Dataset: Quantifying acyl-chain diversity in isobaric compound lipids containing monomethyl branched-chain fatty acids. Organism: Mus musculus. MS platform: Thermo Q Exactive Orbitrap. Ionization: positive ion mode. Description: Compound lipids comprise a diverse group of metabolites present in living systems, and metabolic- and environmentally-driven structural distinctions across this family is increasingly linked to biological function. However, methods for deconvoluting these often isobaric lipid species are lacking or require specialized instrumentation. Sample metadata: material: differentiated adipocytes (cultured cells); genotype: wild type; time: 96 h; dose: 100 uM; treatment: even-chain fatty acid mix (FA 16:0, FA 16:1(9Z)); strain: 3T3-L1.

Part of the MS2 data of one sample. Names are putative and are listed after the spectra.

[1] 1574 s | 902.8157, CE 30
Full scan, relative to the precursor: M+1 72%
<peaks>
67.0541 [19.3] <C5H7+>
69.0697 [25.6] <C5H9+>
71.0855 [8.5] <C5H11+>
81.0697 [35.1] <C6H9+>
83.0852 [26.8] <C6H11+>
93.0697 [10.8] <C7H9+>
95.0852 [40.1] <C7H11+>
97.1010 [23.5] <C7H13+>
107.0852 [7.5] <C8H11+>
109.1009 [23.8] <C8H13+>
111.1166 [10.0] <C8H15+>
121.1010 [24.1] <C9H13+>
123.1162 [10.5] <C9H15+>
135.1164 [19.6] <C10H15+>
149.1322 [8.0] <C11H17+>
265.2520 [17.1] <C18H33O+>
339.2879 [6.0] <C21H39O3+>
575.5016 [11.6] <C37H67O4+>
577.5169 [8.8] <C37H69O4+>
603.5311 [100.0] <C39H71O4+>
629.5510 [5.4]
631.5676 [13.2]
</peaks>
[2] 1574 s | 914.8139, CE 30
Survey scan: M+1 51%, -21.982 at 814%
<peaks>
67.0541 [52.2] <C5H7+>
69.0698 [26.2] <C5H9+>
71.0854 [53.9] <C5H11+>
81.0698 [75.8] <C6H9+>
83.0854 [48.7] <C6H11+>
85.1009 [31.7] <C6H13+>
91.0536 [25.4] <C7H7+>
92.0118 [23.9]
93.0698 [49.5] <C7H9+>
95.0853 [78.8] <C7H11+>
97.1010 [34.8] <C7H13+>
105.0693 [23.2] <C8H9+>
109.1008 [61.4] <C8H13+>
119.0848 [29.1] <C9H11+>
121.1011 [60.3] <C9H13+>
135.1167 [49.7] <C10H15+>
136.0019 [25.5]
205.1946 [47.3] <C15H25+>
327.2901 [24.9] <C23H37N+•>
513.9157 [34.7]
591.5331 [100.0] <C38H71O4+>
879.7379 [29.3]
</peaks>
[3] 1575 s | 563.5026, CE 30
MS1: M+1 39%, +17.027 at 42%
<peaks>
55.0544 [24.0] <C4H7+>
57.0336 [17.7] <C3H5O+>
57.0700 [100.0] <C4H9+>
67.0541 [35.4] <C5H7+>
69.0697 [42.4] <C5H9+>
71.0852 [57.2] <C5H11+>
81.0697 [69.1] <C6H9+>
83.0850 [50.7] <C6H11+>
85.1009 [59.2] <C6H13+>
92.0108 [39.1]
95.0852 [60.6] <C7H11+>
97.1007 [33.0] <C7H13+>
103.0077 [13.2]
109.1013 [37.8] <C8H13+>
111.1161 [15.4] <C8H15+>
121.1008 [24.3] <C9H13+>
135.1161 [17.7] <C10H15+>
234.8992 [13.2]
288.0903 [11.8]
296.3264 [14.1]
463.2168 [11.4]
563.5029 [66.9] <C36H67O4+ (precursor)>
</peaks>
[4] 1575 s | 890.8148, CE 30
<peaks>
67.0541 [15.4] <C5H7+>
69.0699 [26.8] <C5H9+>
71.0854 [11.9] <C5H11+>
81.0697 [34.8] <C6H9+>
83.0851 [29.4] <C6H11+>
85.1010 [6.7] <C6H13+>
88.1117 [36.9]
95.0852 [34.1] <C7H11+>
97.1010 [28.4] <C7H13+>
109.1010 [30.1] <C8H13+>
111.1165 [14.4] <C8H15+>
121.1011 [11.3] <C9H13+>
123.1169 [11.8] <C9H15+>
135.1162 [12.8] <C10H15+>
137.1319 [7.9] <C10H17+>
149.1317 [5.3] <C11H17+>
247.2412 [5.9] <C18H31+>
265.2523 [8.2] <C18H33O+>
339.2878 [5.7] <C21H39O3+>
591.5350 [100.0] <C38H71O4+>
603.5300 [43.6]
619.5616 [7.7]
</peaks>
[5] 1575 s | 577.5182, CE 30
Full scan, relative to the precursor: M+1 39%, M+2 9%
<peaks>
55.0543 [23.0] <C4H7+>
57.0700 [85.6] <C4H9+>
67.0542 [35.5] <C5H7+>
69.0697 [54.2] <C5H9+>
71.0854 [68.4] <C5H11+>
81.0698 [68.3] <C6H9+>
83.0852 [67.9] <C6H11+>
85.1009 [46.8] <C6H13+>
93.0697 [11.1] <C7H9+>
95.0852 [100.0] <C7H11+>
97.1009 [46.4] <C7H13+>
107.0854 [9.4] <C8H11+>
109.1009 [48.5] <C8H13+>
111.1164 [16.3] <C8H15+>
121.1007 [23.7] <C9H13+>
123.1163 [25.1] <C9H15+>
135.1165 [27.2] <C10H15+>
137.1326 [9.8] <C10H17+>
149.1325 [10.9] <C11H17+>
239.2367 [10.5] <C16H31O+>
265.2524 [12.5] <C18H33O+>
577.5159 [99.3] <C37H69O4+ (precursor)>
</peaks>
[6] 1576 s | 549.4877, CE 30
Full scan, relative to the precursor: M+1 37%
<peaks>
55.0543 [27.8] <C4H7+>
57.0335 [22.4] <C3H5O+>
57.0699 [100.0] <C4H9+>
67.0541 [27.5] <C5H7+>
69.0698 [58.9] <C5H9+>
71.0854 [71.8] <C5H11+>
81.0698 [56.6] <C6H9+>
83.0852 [65.5] <C6H11+>
85.1009 [50.1] <C6H13+>
92.0077 [12.8]
93.0698 [14.4] <C7H9+>
95.0852 [70.5] <C7H11+>
97.1009 [45.2] <C7H13+>
107.0851 [10.3] <C8H11+>
109.1007 [35.4] <C8H13+>
111.1165 [12.6] <C8H15+>
121.1006 [26.5] <C9H13+>
123.1166 [20.9] <C9H15+>
135.1165 [18.7] <C10H15+>
149.1320 [7.5] <C11H17+>
237.2198 [9.5] <C16H29O+>
549.4841 [71.3] <C35H65O4+ (precursor)>
</peaks>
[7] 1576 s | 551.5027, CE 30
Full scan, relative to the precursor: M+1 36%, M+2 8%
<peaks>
55.0543 [10.0] <C4H7+>
57.0700 [100.0] <C4H9+>
67.0541 [17.9] <C5H7+>
69.0697 [24.5] <C5H9+>
71.0854 [82.3] <C5H11+>
81.0697 [36.4] <C6H9+>
83.0851 [39.5] <C6H11+>
85.1010 [53.2] <C6H13+>
92.0114 [5.8]
95.0852 [71.5] <C7H11+>
97.1010 [24.5] <C7H13+>
109.1008 [40.9] <C8H13+>
123.1165 [18.6] <C9H15+>
137.1326 [8.8] <C10H17+>
239.2369 [18.2] <C16H31O+>
551.4998 [68.9] <C35H67O4+ (precursor)>
</peaks>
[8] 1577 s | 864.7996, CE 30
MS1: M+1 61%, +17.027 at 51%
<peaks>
67.0541 [18.6] <C5H7+>
69.0698 [32.7] <C5H9+>
71.0854 [38.6] <C5H11+>
81.0697 [51.2] <C6H9+>
83.0851 [51.1] <C6H11+>
85.1010 [32.1] <C6H13+>
88.1117 [12.1]
92.0049 [8.4]
92.0114 [27.5]
95.0853 [81.1] <C7H11+>
97.1009 [39.0] <C7H13+>
109.1009 [51.5] <C8H13+>
111.1164 [13.5] <C8H15+>
121.1008 [19.7] <C9H13+>
123.1168 [22.9] <C9H15+>
135.1160 [10.8] <C10H15+>
137.1320 [14.0] <C10H17+>
239.2370 [11.5] <C16H31O+>
265.2521 [15.8] <C18H33O+>
565.5171 [93.6] <C36H69O4+>
577.5168 [95.8] <C37H69O4+>
591.5339 [100.0] <C38H71O4+>
</peaks>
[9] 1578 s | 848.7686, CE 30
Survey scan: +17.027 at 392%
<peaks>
67.0541 [21.8] <C5H7+>
69.0700 [24.1] <C5H9+>
71.0855 [19.7] <C5H11+>
81.0696 [36.6] <C6H9+>
83.0854 [37.5] <C6H11+>
92.0102 [22.0]
95.0852 [42.6] <C7H11+>
97.1013 [28.4] <C7H13+>
109.1015 [24.6] <C8H13+>
111.1165 [11.6] <C8H15+>
121.1016 [14.8] <C9H13+>
123.1170 [20.2] <C9H15+>
135.1167 [17.4] <C10H15+>
169.1201 [9.2]
219.2118 [10.6]
237.2216 [13.1] <C16H29O+>
239.2383 [11.5]
265.2506 [10.1]
549.4872 [81.5] <C35H65O4+>
575.5015 [76.3] <C37H67O4+>
577.5165 [100.0] <C37H69O4+>
716.3451 [9.2]
</peaks>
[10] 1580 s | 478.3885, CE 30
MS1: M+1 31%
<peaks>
88.1117 [100.0] <C5H14N+>
</peaks>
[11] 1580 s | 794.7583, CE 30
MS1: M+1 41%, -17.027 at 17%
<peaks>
57.0335 [38.8] <C3H5O+>
57.0700 [92.7] <C4H9+>
67.0541 [6.8] <C5H7+>
69.0697 [20.1] <C5H9+>
71.0854 [100.0] <C5H11+>
81.0700 [12.2] <C6H9+>
83.0853 [22.9] <C6H11+>
85.1009 [59.2] <C6H13+>
92.0086 [23.0]
95.0853 [16.8] <C7H11+>
97.1011 [15.7] <C7H13+>
99.1168 [6.3] <C7H15+>
109.1009 [6.9] <C8H13+>
111.1165 [7.6] <C8H15+>
121.1006 [4.3] <C9H13+>
123.1170 [8.7] <C9H15+>
135.1168 [4.2] <C10H15+>
521.4968 [14.0]
523.5096 [25.2]
535.5040 [11.0]
549.4899 [11.4]
</peaks>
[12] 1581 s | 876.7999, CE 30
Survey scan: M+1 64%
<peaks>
67.0541 [23.4] <C5H7+>
69.0697 [38.9] <C5H9+>
71.0855 [28.0] <C5H11+>
81.0698 [41.8] <C6H9+>
83.0852 [35.1] <C6H11+>
85.1008 [18.0] <C6H13+>
93.0697 [11.1] <C7H9+>
95.0851 [60.6] <C7H11+>
97.1010 [27.9] <C7H13+>
109.1009 [32.6] <C8H13+>
121.1009 [35.0] <C9H13+>
123.1164 [18.8] <C9H15+>
135.1166 [31.7] <C10H15+>
149.1324 [11.4] <C11H17+>
247.2426 [9.9]
265.2510 [15.9] <C18H33O+>
313.2719 [9.5] <C19H37O3+>
339.2884 [12.4] <C21H39O3+>
575.5029 [42.4] <C37H67O4+>
577.5168 [100.0] <C37H69O4+>
603.5322 [47.9] <C39H71O4+>
605.5472 [45.6] <C39H73O4+>
</peaks>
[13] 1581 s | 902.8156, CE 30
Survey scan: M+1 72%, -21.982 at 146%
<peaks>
67.0541 [31.7] <C5H7+>
69.0698 [34.6] <C5H9+>
71.0855 [18.4] <C5H11+>
81.0697 [53.3] <C6H9+>
83.0851 [41.6] <C6H11+>
85.1009 [19.0] <C6H13+>
93.0699 [18.2] <C7H9+>
95.0852 [69.0] <C7H11+>
97.1009 [27.0] <C7H13+>
107.0850 [13.7] <C8H11+>
109.1009 [43.3] <C8H13+>
121.1004 [28.6] <C9H13+>
123.1162 [17.5] <C9H15+>
135.1165 [27.8] <C10H15+>
149.1327 [12.1] <C11H17+>
265.2520 [17.8] <C18H33O+>
339.2875 [24.8] <C21H39O3+>
577.5178 [30.2] <C37H69O4+>
601.5177 [36.0] <C39H69O4+>
603.5312 [100.0] <C39H71O4+>
605.5471 [33.5] <C39H73O4+>
629.5482 [20.7] <C41H73O4+>
</peaks>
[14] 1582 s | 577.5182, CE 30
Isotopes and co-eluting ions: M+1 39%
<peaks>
55.0543 [26.8] <C4H7+>
57.0700 [90.6] <C4H9+>
67.0541 [44.3] <C5H7+>
69.0697 [65.4] <C5H9+>
71.0854 [70.9] <C5H11+>
79.0541 [10.8] <C6H7+>
81.0697 [77.8] <C6H9+>
83.0852 [75.0] <C6H11+>
85.1009 [50.2] <C6H13+>
93.0698 [14.4] <C7H9+>
95.0852 [100.0] <C7H11+>
97.1009 [50.0] <C7H13+>
107.0851 [13.6] <C8H11+>
109.1009 [53.6] <C8H13+>
111.1167 [17.4] <C8H15+>
121.1010 [34.2] <C9H13+>
123.1167 [19.7] <C9H15+>
135.1161 [28.7] <C10H15+>
149.1325 [12.8] <C11H17+>
239.2369 [14.0] <C16H31O+>
265.2506 [12.1]
577.5164 [88.7] <C37H69O4+ (precursor)>
</peaks>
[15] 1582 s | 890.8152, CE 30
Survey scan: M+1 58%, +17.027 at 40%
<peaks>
67.0541 [17.8] <C5H7+>
69.0698 [26.3] <C5H9+>
71.0854 [13.8] <C5H11+>
81.0698 [33.0] <C6H9+>
83.0852 [32.2] <C6H11+>
85.1008 [10.8] <C6H13+>
88.1117 [16.0]
93.0696 [8.9] <C7H9+>
95.0852 [45.9] <C7H11+>
97.1009 [25.5] <C7H13+>
109.1010 [28.1] <C8H13+>
111.1164 [14.3] <C8H15+>
121.1009 [16.8] <C9H13+>
123.1164 [13.3] <C9H15+>
135.1164 [15.7] <C10H15+>
149.1323 [9.3] <C11H17+>
265.2514 [15.2] <C18H33O+>
575.5001 [10.6] <C37H67O4+>
591.5348 [100.0] <C38H71O4+>
603.5311 [44.6] <C39H71O4+>
617.5477 [7.9] <C40H73O4+>
619.5646 [11.6] <C40H75O4+>
</peaks>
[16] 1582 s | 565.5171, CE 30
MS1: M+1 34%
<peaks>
55.0542 [12.2] <C4H7+>
57.0699 [100.0] <C4H9+>
67.0539 [24.5] <C5H7+>
69.0697 [23.4] <C5H9+>
71.0853 [76.5] <C5H11+>
81.0699 [55.3] <C6H9+>
83.0851 [49.8] <C6H11+>
85.1009 [36.4] <C6H13+>
86.0699 [9.7]
88.9764 [10.0]
92.0078 [15.6]
95.0852 [58.6] <C7H11+>
97.1009 [26.2] <C7H13+>
109.1007 [32.3] <C8H13+>
111.1161 [11.7] <C8H15+>
123.1166 [16.4] <C9H15+>
123.9390 [10.2]
282.2777 [38.4]
310.3092 [44.1]
381.0685 [12.4]
414.8506 [11.6]
565.5184 [75.4] <C36H69O4+ (precursor)>
</peaks>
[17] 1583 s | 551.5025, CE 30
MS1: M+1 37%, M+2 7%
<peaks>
55.0542 [6.6] <C4H7+>
57.0699 [100.0] <C4H9+>
67.0541 [20.3] <C5H7+>
69.0697 [19.5] <C5H9+>
71.0854 [95.8] <C5H11+>
81.0697 [46.1] <C6H9+>
83.0851 [38.0] <C6H11+>
85.1009 [58.5] <C6H13+>
92.0102 [8.2]
95.0851 [66.6] <C7H11+>
97.1009 [20.8] <C7H13+>
99.1165 [4.8] <C7H15+>
109.1008 [41.3] <C8H13+>
111.1165 [7.4] <C8H15+>
123.1167 [19.4] <C9H15+>
137.1326 [9.3] <C10H17+>
151.1470 [4.1] <C11H19+>
239.2363 [20.1] <C16H31O+>
551.4998 [75.2] <C35H67O4+ (precursor)>
</peaks>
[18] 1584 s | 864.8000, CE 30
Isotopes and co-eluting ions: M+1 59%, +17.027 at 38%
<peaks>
67.0542 [25.7] <C5H7+>
69.0698 [30.8] <C5H9+>
71.0853 [35.1] <C5H11+>
81.0696 [52.9] <C6H9+>
83.0852 [46.2] <C6H11+>
85.1010 [21.6] <C6H13+>
88.1118 [15.5]
95.0852 [72.9] <C7H11+>
97.1010 [30.6] <C7H13+>
109.1011 [44.9] <C8H13+>
111.1166 [17.0] <C8H15+>
121.1011 [13.1] <C9H13+>
123.1165 [22.4] <C9H15+>
135.1168 [17.5] <C10H15+>
137.1322 [8.0] <C10H17+>
239.2369 [7.7] <C16H31O+>
265.2511 [14.3] <C18H33O+>
563.5035 [12.3] <C36H67O4+>
565.5174 [79.9] <C36H69O4+>
577.5159 [100.0] <C37H69O4+>
591.5332 [95.1] <C38H71O4+>
593.5476 [10.2] <C38H73O4+>
</peaks>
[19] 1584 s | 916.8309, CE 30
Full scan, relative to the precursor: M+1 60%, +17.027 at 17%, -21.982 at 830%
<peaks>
67.0541 [14.1] <C5H7+>
69.0697 [30.5] <C5H9+>
81.0697 [27.6] <C6H9+>
83.0852 [30.4] <C6H11+>
85.1009 [8.1] <C6H13+>
88.1117 [12.6]
92.0090 [13.9]
93.0698 [10.9] <C7H9+>
95.0852 [39.0] <C7H11+>
97.1009 [24.9] <C7H13+>
107.0852 [8.8] <C8H11+>
109.1008 [25.3] <C8H13+>
111.1165 [13.1] <C8H15+>
121.1008 [21.6] <C9H13+>
123.1165 [10.5] <C9H15+>
135.1160 [16.0] <C10H15+>
149.1318 [9.0] <C11H17+>
265.2507 [13.8]
589.5191 [16.3] <C38H69O4+>
603.5315 [50.0] <C39H71O4+>
617.5503 [100.0] <C40H73O4+>
631.5630 [16.9] <C41H75O4+>
</peaks>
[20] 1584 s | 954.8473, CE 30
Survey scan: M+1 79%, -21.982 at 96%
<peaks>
67.0541 [54.3] <C5H7+>
68.0372 [30.0]
81.0695 [58.7] <C6H9+>
83.0852 [58.6] <C6H11+>
95.0852 [100.0] <C7H11+>
98.8865 [31.4]
101.0883 [31.1]
109.1010 [43.5] <C8H13+>
120.9740 [35.8]
121.1009 [56.5] <C9H13+>
240.0235 [38.6]
383.9142 [37.1]
386.0778 [42.6]
603.5340 [47.5] <C39H71O4+>
632.1617 [41.9]
648.2604 [34.6]
655.5606 [79.8]
690.2339 [37.1]
</peaks>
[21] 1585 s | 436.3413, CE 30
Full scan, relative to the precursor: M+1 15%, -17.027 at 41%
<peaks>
57.0701 [11.3] <C4H9+>
71.0855 [17.8] <C5H11+>
92.0107 [12.5]
136.0121 [4.3]
149.0231 [100.0] <C8H5O3+>
167.0346 [10.7]
</peaks>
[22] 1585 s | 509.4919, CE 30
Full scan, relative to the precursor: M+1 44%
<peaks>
57.0336 [36.9] <C3H5O+>
57.0699 [100.0] <C4H9+>
67.0541 [8.6] <C5H7+>
67.9868 [5.7]
69.0695 [6.2] <C5H9+>
71.0854 [90.2] <C5H11+>
79.8870 [5.5]
81.0698 [9.1] <C6H9+>
85.1010 [67.3] <C6H13+>
93.0366 [8.7]
95.0856 [9.9] <C7H11+>
103.0252 [6.2]
109.1014 [7.0] <C8H13+>
165.9759 [6.8]
355.2261 [7.5]
433.1888 [7.1]
</peaks>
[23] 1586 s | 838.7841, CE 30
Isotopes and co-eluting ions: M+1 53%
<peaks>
67.0541 [10.2] <C5H7+>
69.0698 [12.1] <C5H9+>
71.0854 [27.4] <C5H11+>
81.0695 [26.2] <C6H9+>
83.0854 [24.4] <C6H11+>
85.1010 [19.5] <C6H13+>
95.0853 [36.1] <C7H11+>
97.1010 [17.3] <C7H13+>
109.1010 [24.0] <C8H13+>
111.1164 [5.2] <C8H15+>
123.1166 [13.0] <C9H15+>
137.1320 [5.6] <C10H17+>
239.2356 [9.1] <C16H31O+>
537.4863 [4.9] <C34H65O4+>
551.4998 [55.9]
565.5170 [100.0] <C36H69O4+>
</peaks>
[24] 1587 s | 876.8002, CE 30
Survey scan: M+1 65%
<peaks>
67.0542 [27.5] <C5H7+>
69.0698 [28.4] <C5H9+>
71.0855 [32.9] <C5H11+>
81.0697 [56.7] <C6H9+>
83.0851 [35.3] <C6H11+>
85.1011 [22.8] <C6H13+>
95.0852 [71.3] <C7H11+>
97.1009 [30.7] <C7H13+>
109.1008 [36.5] <C8H13+>
121.1010 [27.8] <C9H13+>
123.1164 [18.7] <C9H15+>
135.1164 [19.6] <C10H15+>
149.1326 [11.5] <C11H17+>
265.2507 [11.8]
313.2719 [23.4] <C19H37O3+>
339.2878 [13.6] <C21H39O3+>
551.4996 [11.9]
575.5023 [51.4] <C37H67O4+>
577.5173 [100.0] <C37H69O4+>
579.5347 [43.8] <C37H71O4+>
603.5308 [64.2]
605.5484 [19.6] <C39H73O4+>
</peaks>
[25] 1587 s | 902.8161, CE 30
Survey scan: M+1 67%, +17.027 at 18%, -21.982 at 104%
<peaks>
67.0541 [54.9] <C5H7+>
69.0698 [42.0] <C5H9+>
71.0855 [41.6] <C5H11+>
81.0698 [82.4] <C6H9+>
83.0852 [50.2] <C6H11+>
85.1009 [31.4] <C6H13+>
92.0087 [17.9]
93.0696 [33.1] <C7H9+>
95.0852 [98.9] <C7H11+>
97.1009 [54.3] <C7H13+>
107.0849 [21.9] <C8H11+>
109.1008 [72.8] <C8H13+>
121.1005 [36.5] <C9H13+>
123.1166 [26.3] <C9H15+>
135.1165 [33.9] <C10H15+>
339.2872 [24.2]
551.4998 [33.6]
577.5197 [22.5]
601.5182 [53.7] <C39H69O4+>
603.5310 [100.0] <C39H71O4+>
605.5475 [67.5] <C39H73O4+>
629.5495 [50.3] <C41H73O4+>
</peaks>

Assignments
1 (902.8157): Lipid: TG 54:3 (C57H104O6, [M+NH4]+).
2 (914.8139): The ion is C58H108NO6+.
3 (563.5026): The ion is C36H67O4+. Likely class: Glycerolipids. (p = 0.99)
4 (890.8148): The ion is C56H108NO6+. Likely class: Glycerolipids. (p = 0.99)
5 (577.5182): The ion is C37H69O4+. Likely class: Glycerolipids. Possibly an in-source product of 8.
6 (549.4877): The ion is C35H65O4+. Likely class: Glycerolipids.
7 (551.5027): The ion is C35H67O4+. Likely class: Glycerolipids.
8 (864.7996): The ion is C54H106NO6+. Likely class: Glycerolipids. (p = 1.00)
9 (848.7686): Lipid: TG 50:2 (C53H98O6, [M+NH4]+).
10 (478.3885): The ion is C29H52NO4+. Likely class: Steroids and steroid derivatives. (p = 0.92)
11 (794.7583): C50H100NO5+; most likely C50H96O5 as [M+NH4]+. No structure assigned.
12 (876.7999): Lipid: TG 52:2 (C55H102O6, [M+NH4]+).
13 (902.8156): C57H108NO6+; most likely C57H104O6 as [M+NH4]+. No structure assigned. Likely class: Glycerolipids.
14 (577.5182): The ion is C37H69O4+. Likely class: Glycerolipids.
15 (890.8152): The ion is C56H108NO6+. Likely class: Glycerolipids. (p = 1.00)
16 (565.5171): Tentative composition C36H69O4+.
17 (551.5025): The ion is C35H67O4+. Likely class: Glycerolipids. (p = 1.00)
18 (864.8000): The ion is C54H106NO6+. Likely class: Glycerolipids. (p = 1.00)
19 (916.8309): Tentative composition C58H110NO6+.
20 (954.8473): Level 3: TG 58:5 | C61H108O6 | [M+NH4]+.
21 (436.3413): C26H46NO4+; most likely C26H42O4 as [M+NH4]+. No structure assigned. Likely class: Benzene and substituted derivatives. (p = 0.91).
Structure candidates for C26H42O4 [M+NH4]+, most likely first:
  Dinonyl phthalate, CCCCCCCCCOC(=O)c1ccccc1C(=O)OCCCCCCCCC, p=0.11
  Octyl decyl phthalate, CCCCCCCCCCOC(=O)c1ccccc1C(=O)OCCCCCCCC, p=0.05
  1-O-heptyl 2-O-undecyl benzene-1,2-dicarboxylate, CCCCCCCCCCCOC(=O)c1ccccc1C(=O)OCCCCCCC, p=0.04
  bis(2-ethylheptyl) benzene-1,2-dicarboxylate, CCCCCC(CC)COC(=O)c1ccccc1C(=O)OCC(CC)CCCCC, p=0.03
  something else, p=0.77
22 (509.4919): Tentative composition C33H65O3+. (p = 0.80)
23 (838.7841): triacylglycerol; TG 49:0; C52H100O6; [M+NH4]+. Only the total of carbons and double bonds is known.
24 (876.8002): [M+NH4]+ of TG 52:2, C55H102O6 (rule-based lipid annotation). Only the total of carbons and double bonds is known.
25 (902.8161): C57H108NO6+; most likely C57H104O6 as [M+NH4]+. No structure assigned. Likely class: Glycerolipids.
